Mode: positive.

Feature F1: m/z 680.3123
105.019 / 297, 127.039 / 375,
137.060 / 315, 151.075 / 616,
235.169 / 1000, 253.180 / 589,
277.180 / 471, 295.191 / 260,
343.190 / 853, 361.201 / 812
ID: Best ion formula, uncertain: C30H50NO16+. Elutes at 5.7 min.
Assigned peaks: 361.201 C21H29O5+; 343.190 C21H27O4+; 295.191 C17H27O4+; 277.180 C17H25O3+; 253.180 C15H25O3+; 235.169 C15H23O2+; 151.075 C9H11O2+; 137.060 C8H9O2+; 127.039 C6H7O3+; 105.019 C3H5O4+

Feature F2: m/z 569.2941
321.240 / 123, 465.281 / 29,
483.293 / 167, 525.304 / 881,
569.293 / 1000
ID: Likely formula C27H46O11 ([M+Na]+, ion C27H46NaO11+). Elutes at 6.7 min.
Assigned peaks: 569.293 C27H46NaO11+ (precursor); 525.304 C26H46NaO9+ (CO2 lost); 483.293 C24H44NaO8+ (C3H2O3 lost); 321.240 C18H34NaO3+

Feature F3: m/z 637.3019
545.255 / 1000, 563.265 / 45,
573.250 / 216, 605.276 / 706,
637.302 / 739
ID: Likely formula C37H40N4O6 ([M+H]+, ion C37H41N4O6+). Likely class: Tetrapyrroles and derivatives. Elutes at 8.4 min.
Candidates for C37H40N4O6 [M+H]+, with the chance of each: C=Cc1c(C)c2cc3nc(c(CC(=O)OC)c4nc(cc5[nH]c(cc1[nH]2)c(C)c5CC)C(C)=C4C(=O)OC)C(=CCC(=O)OC)C3C: 0.19; C=Cc1c(C)c2cc3nc(c(CCC(=O)OC)c4nc(cc5[nH]c(cc1[nH]2)c(C)c5CC)C(C)=C4C(=O)OC)C(CCC(=O)O)=C3C: 0.03; none of these: 0.78
Assigned peaks: 637.302 C37H41N4O6+ (precursor); 605.276 C36H37N4O5+ (CH4O lost); 573.250 C35H33N4O4+ (C2H8O2 lost); 563.265 C34H35N4O4+ (C3H6O2 lost); 545.255 C34H33N4O3+ (C3H8O3 lost)

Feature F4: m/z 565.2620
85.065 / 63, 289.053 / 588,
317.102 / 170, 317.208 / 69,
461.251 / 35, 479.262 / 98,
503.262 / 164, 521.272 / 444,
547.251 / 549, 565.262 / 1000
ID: Likely formula C27H42O11 ([M+Na]+, ion C27H42NaO11+). Elutes at 5.7 min.
Assigned peaks: 565.262 C27H42NaO11+ (precursor); 547.251 C27H40NaO10+ (H2O lost); 521.272 C26H42NaO9+ (CO2 lost); 503.262 C26H40NaO8+ (CH2O3 lost); 479.262 C24H40NaO8+ (C3H2O3 lost); 461.251 C24H38NaO7+; 317.208 C18H30NaO3+; 289.053 C9H14NaO9+; 85.065 C5H9O+

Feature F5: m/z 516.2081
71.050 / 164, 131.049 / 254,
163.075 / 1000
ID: Likely formula C23H30O12 ([M+NH4]+, ion C23H34NO12+). This ion alone may not settle the call. Elutes at 6.2 min.
Assigned peaks: 163.075 C10H11O2+; 131.049 C9H7O+; 71.050 C4H7O+

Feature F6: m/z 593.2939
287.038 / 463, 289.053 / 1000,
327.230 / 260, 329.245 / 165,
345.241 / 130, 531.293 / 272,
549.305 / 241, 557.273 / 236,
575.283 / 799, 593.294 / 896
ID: Likely formula C29H46O11 ([M+Na]+, ion C29H46NaO11+). Elutes at 6.1 min.
Assigned peaks: 593.294 C29H46NaO11+ (precursor); 575.283 C29H44NaO10+ (H2O lost); 549.305 C28H46NaO9+ (CO2 lost); 531.293 C28H44NaO8+ (CH2O3 lost); 345.241 C20H34NaO3+; 329.245 C20H34NaO2+; 327.230 C20H32NaO2+; 289.053 C9H14NaO9+; 287.038 C9H12NaO9+

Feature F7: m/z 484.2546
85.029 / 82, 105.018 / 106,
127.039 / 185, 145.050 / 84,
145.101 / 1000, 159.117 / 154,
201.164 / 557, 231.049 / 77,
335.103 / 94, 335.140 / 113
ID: Likely formula C24H34O9 ([M+NH4]+, ion C24H38NO9+). Elutes at 7.2 min.
Assigned peaks: 231.049 C9H11O7+; 201.164 C15H21+; 159.117 C12H15+; 145.101 C11H13+; 145.050 C6H9O4+; 127.039 C6H7O3+; 105.018 C3H5O4+; 85.029 C4H5O2+

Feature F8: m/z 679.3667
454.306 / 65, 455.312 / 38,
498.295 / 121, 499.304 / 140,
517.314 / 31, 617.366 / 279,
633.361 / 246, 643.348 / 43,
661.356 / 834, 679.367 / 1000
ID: Likely formula C34H56O12 ([M+Na]+, ion C34H56NaO12+). Elutes at 5.9 min.
Assigned peaks: 679.367 C34H56NaO12+ (precursor); 661.356 C34H54NaO11+ (H2O lost); 633.361 C33H54NaO10+ (CH2O2 lost); 617.366 C33H54NaO9+ (CH2O3 lost); 499.304 C28H44NaO6+; 498.295 C28H43NaO6+•; 455.312 C27H44NaO4+

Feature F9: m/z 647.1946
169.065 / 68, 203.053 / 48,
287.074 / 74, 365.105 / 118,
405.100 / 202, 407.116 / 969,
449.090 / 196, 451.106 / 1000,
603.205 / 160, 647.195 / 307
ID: Likely formula C29H36O15 ([M+Na]+, ion C29H36NaO15+). Elutes at 5.8 min.
Assigned peaks: 647.195 C29H36NaO15+ (precursor); 603.205 C28H36NaO13+ (CO2 lost); 451.106 C15H24NaO14+; 449.090 C15H22NaO14+; 407.116 C14H24NaO12+; 405.100 C14H22NaO12+; 365.105 C12H22NaO11+; 287.074 C10H16NaO8+; 203.053 C6H12NaO6+; 169.065 C12H9O+

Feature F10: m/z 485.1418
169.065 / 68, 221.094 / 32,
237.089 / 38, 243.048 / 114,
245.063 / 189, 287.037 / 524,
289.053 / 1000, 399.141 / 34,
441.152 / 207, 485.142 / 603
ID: Likely formula C23H26O10 ([M+Na]+, ion C23H26NaO10+). Elutes at 6.0 min.
Candidates for C23H26O10 [M+Na]+, with the chance of each: CC#CC#CC#CC=CC=CC(CCO)OC1OC(COC(=O)CC(=O)O)C(O)C(O)C1O (in silico): 0.13; none of these: 0.87
Assigned peaks: 485.142 C23H26NaO10+ (precursor); 441.152 C22H26NaO8+ (CO2 lost); 289.053 C9H14NaO9+; 287.037 C9H12NaO9+; 245.063 C8H14NaO7+; 243.048 C8H12NaO7+; 169.065 C12H9O+

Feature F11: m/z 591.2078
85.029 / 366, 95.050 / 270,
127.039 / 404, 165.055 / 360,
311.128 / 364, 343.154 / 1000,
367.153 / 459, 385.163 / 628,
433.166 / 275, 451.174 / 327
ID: Likely formula C29H34O13 ([M+H]+, ion C29H35O13+). Elutes at 6.4 min.
Assigned peaks: 451.174 C26H27O7+; 433.166 C26H25O6+; 385.163 C22H25O6+; 367.153 C22H23O5+; 343.154 C20H23O5+; 311.128 C19H19O4+; 165.055 C9H9O3+; 127.039 C6H7O3+; 95.050 C6H7O+; 85.029 C4H5O2+

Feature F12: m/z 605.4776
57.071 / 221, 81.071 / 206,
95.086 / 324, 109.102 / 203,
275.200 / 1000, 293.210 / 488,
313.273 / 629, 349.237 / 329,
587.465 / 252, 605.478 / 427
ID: Ion formula C37H65O6+; adduct and structure open. Elutes at 7.5 min.
Assigned peaks: 605.478 C37H65O6+ (precursor); 587.465 C37H63O5+ (H2O lost); 349.237 C21H33O4+; 313.273 C19H37O3+; 293.210 C18H29O3+; 275.200 C18H27O2+; 109.102 C8H13+; 95.086 C7H11+; 81.071 C6H9+; 57.071 C4H9+

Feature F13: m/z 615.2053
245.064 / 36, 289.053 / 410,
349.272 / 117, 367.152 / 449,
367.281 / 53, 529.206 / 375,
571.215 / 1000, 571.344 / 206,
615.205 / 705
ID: Likely formula C29H36O13 ([M+Na]+, ion C29H36NaO13+). Elutes at 6.0 min.
Assigned peaks: 615.205 C29H36NaO13+ (precursor); 571.215 C28H36NaO11+ (CO2 lost); 529.206 C26H34NaO10+ (C3H2O3 lost); 367.152 C20H24NaO5+; 289.053 C9H14NaO9+

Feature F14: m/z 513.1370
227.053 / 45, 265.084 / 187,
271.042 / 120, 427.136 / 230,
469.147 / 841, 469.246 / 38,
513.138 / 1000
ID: Likely formula C24H26O11 ([M+Na]+, ion C24H26NaO11+). Elutes at 6.2 min.
Assigned peaks: 513.138 C24H26NaO11+ (precursor); 469.147 C23H26NaO9+ (CO2 lost); 427.136 C21H24NaO8+ (C3H2O3 lost); 271.042 C9H12NaO8+; 265.084 C15H14NaO3+; 227.053 C8H12NaO6+

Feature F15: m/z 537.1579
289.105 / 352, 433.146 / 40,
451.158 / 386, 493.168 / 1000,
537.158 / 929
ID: Likely formula C23H30O13 ([M+Na]+, ion C23H30NaO13+). Elutes at 5.8 min.
Assigned peaks: 537.158 C23H30NaO13+ (precursor); 493.168 C22H30NaO11+ (CO2 lost); 451.158 C20H28NaO10+ (C3H2O3 lost); 289.105 C14H18NaO5+

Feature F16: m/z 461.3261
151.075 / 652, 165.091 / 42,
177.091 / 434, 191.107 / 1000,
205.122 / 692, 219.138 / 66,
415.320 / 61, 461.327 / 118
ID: Ion formula C28H45O5+; adduct and structure open. Elutes at 5.7 min.
Assigned peaks: 461.327 C28H45O5+ (precursor); 415.320 C27H43O3+ (CH2O2 lost); 219.138 C14H19O2+; 205.122 C13H17O2+; 191.107 C12H15O2+; 177.091 C11H13O2+; 165.091 C10H13O2+; 151.075 C9H11O2+

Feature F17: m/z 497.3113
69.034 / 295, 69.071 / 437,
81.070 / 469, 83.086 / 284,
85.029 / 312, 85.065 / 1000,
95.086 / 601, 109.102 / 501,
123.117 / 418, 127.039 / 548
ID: Ion formula C27H45O8+; adduct and structure open. Elutes at 6.2 min.
Assigned peaks: 127.039 C6H7O3+; 123.117 C9H15+; 109.102 C8H13+; 95.086 C7H11+; 85.065 C5H9O+; 85.029 C4H5O2+; 83.086 C6H11+; 81.070 C6H9+; 69.071 C5H9+; 69.034 C4H5O+

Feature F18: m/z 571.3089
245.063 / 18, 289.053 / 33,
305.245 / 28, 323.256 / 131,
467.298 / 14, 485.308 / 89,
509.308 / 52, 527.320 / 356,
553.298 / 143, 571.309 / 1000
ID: Likely formula C27H48O11 ([M+Na]+, ion C27H48NaO11+). Likely class: Fatty Acyls. Elutes at 6.3 min.
Assigned peaks: 571.309 C27H48NaO11+ (precursor); 553.298 C27H46NaO10+ (H2O lost); 527.320 C26H48NaO9+ (CO2 lost); 509.308 C26H46NaO8+ (CH2O3 lost); 485.308 C24H46NaO8+ (C3H2O3 lost); 323.256 C18H36NaO3+; 305.245 C18H34NaO2+; 289.053 C9H14NaO9+; 245.063 C8H14NaO7+

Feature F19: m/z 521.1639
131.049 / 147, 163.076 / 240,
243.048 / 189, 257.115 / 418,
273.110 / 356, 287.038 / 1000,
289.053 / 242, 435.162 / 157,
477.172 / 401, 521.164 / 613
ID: Likely formula C23H30O12 ([M+Na]+, ion C23H30NaO12+). Elutes at 6.1 min.
Assigned peaks: 521.164 C23H30NaO12+ (precursor); 477.172 C22H30NaO10+ (CO2 lost); 435.162 C20H28NaO9+ (C3H2O3 lost); 289.053 C9H14NaO9+; 287.038 C9H12NaO9+; 273.110 C14H18NaO4+; 257.115 C14H18NaO3+; 243.048 C8H12NaO7+; 163.076 C10H11O2+; 131.049 C9H7O+

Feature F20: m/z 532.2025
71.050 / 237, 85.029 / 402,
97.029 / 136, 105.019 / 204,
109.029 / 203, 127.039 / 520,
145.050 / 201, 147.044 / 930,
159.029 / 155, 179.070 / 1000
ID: Likely formula C23H30O13 ([M+NH4]+, ion C23H34NO13+). Elutes at 5.8 min.
Assigned peaks: 179.070 C10H11O3+; 159.029 C6H7O5+; 147.044 C9H7O2+; 145.050 C6H9O4+; 127.039 C6H7O3+; 109.029 C6H5O2+; 105.019 C3H5O4+; 97.029 C5H5O2+; 85.029 C4H5O2+; 71.050 C4H7O+

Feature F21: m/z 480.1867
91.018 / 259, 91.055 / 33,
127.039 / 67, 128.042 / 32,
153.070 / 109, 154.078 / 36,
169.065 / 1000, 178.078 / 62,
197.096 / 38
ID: Likely formula C23H26O10 ([M+NH4]+, ion C23H30NO10+). This ion alone may not settle the call. Elutes at 6.0 min.
Assigned peaks: 169.065 C12H9O+; 153.070 C12H9+; 127.039 C6H7O3+

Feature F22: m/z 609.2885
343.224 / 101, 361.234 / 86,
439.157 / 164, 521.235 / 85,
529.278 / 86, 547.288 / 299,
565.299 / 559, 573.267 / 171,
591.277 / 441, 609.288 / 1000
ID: Likely formula C29H46O12 ([M+Na]+, ion C29H46NaO12+). Elutes at 5.7 min.
Assigned peaks: 609.288 C29H46NaO12+ (precursor); 591.277 C29H44NaO11+ (H2O lost); 565.299 C28H46NaO10+ (CO2 lost); 547.288 C28H44NaO9+ (CH2O3 lost); 529.278 C28H42NaO8+ (CH4O4 lost); 521.235 C25H38NaO10+ (C4H8O2 lost); 439.157 C19H28NaO10+; 361.234 C20H34NaO4+; 343.224 C20H32NaO3+

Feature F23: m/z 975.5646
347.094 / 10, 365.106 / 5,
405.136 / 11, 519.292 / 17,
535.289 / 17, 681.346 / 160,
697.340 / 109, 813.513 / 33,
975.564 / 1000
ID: No annotation. Elutes at 8.3 min.

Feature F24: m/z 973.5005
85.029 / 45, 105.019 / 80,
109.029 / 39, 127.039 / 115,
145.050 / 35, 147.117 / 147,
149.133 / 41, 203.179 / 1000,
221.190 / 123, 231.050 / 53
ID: Ion formula C48H77O20+; adduct and structure open. Elutes at 5.6 min.
Assigned peaks: 231.050 C9H11O7+; 221.190 C15H25O+; 203.179 C15H23+; 149.133 C11H17+; 147.117 C11H15+; 127.039 C6H7O3+; 105.019 C3H5O4+; 85.029 C4H5O2+

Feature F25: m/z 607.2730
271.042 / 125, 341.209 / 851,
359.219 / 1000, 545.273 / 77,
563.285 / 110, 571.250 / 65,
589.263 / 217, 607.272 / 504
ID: Likely formula C29H44O12 ([M+Na]+, ion C29H44NaO12+). Elutes at 6.1 min.
Assigned peaks: 607.272 C29H44NaO12+ (precursor); 589.263 C29H42NaO11+ (H2O lost); 563.285 C28H44NaO10+ (CO2 lost); 545.273 C28H42NaO9+ (CH2O3 lost); 359.219 C20H32NaO4+; 341.209 C20H30NaO3+; 271.042 C9H12NaO8+

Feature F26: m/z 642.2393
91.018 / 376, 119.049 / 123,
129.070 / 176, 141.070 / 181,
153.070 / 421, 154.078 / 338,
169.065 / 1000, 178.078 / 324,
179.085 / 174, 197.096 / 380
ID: Likely formula C29H36O15 ([M+NH4]+, ion C29H40NO15+). Elutes at 5.8 min.
Assigned peaks: 197.096 C14H13O+; 179.085 C14H11+; 178.078 C14H10+•; 169.065 C12H9O+; 154.078 C12H10+•; 153.070 C12H9+; 141.070 C11H9+; 129.070 C10H9+; 119.049 C8H7O+

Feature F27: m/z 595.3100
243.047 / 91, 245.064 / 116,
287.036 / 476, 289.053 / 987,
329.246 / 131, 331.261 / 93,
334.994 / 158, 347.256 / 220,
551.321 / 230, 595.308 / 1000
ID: Likely formula C29H48O11 ([M+Na]+, ion C29H48NaO11+). Elutes at 6.7 min.
Assigned peaks: 595.308 C29H48NaO11+ (precursor); 551.321 C28H48NaO9+ (CO2 lost); 347.256 C20H36NaO3+; 331.261 C20H36NaO2+; 329.246 C20H34NaO2+; 289.053 C9H14NaO9+; 245.064 C8H14NaO7+; 243.047 C8H12NaO7+

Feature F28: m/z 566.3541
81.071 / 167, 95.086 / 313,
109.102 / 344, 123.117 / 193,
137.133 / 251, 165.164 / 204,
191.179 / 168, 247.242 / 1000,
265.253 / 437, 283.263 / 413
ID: Likely formula C27H48O11 ([M+NH4]+, ion C27H52NO11+). Elutes at 6.3 min.
Assigned peaks: 283.263 C18H35O2+; 265.253 C18H33O+; 247.242 C18H31+; 191.179 C14H23+; 165.164 C12H21+; 137.133 C10H17+; 123.117 C9H15+; 109.102 C8H13+; 95.086 C7H11+; 81.071 C6H9+

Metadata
Organism: Cirsium pitcheri
Mass spectrometer: Orbitrap Fusion
Study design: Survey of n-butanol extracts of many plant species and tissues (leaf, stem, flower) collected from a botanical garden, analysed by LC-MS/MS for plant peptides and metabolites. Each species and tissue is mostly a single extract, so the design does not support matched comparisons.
Setting: botanical garden, adult live plants
Material: leaf
Study: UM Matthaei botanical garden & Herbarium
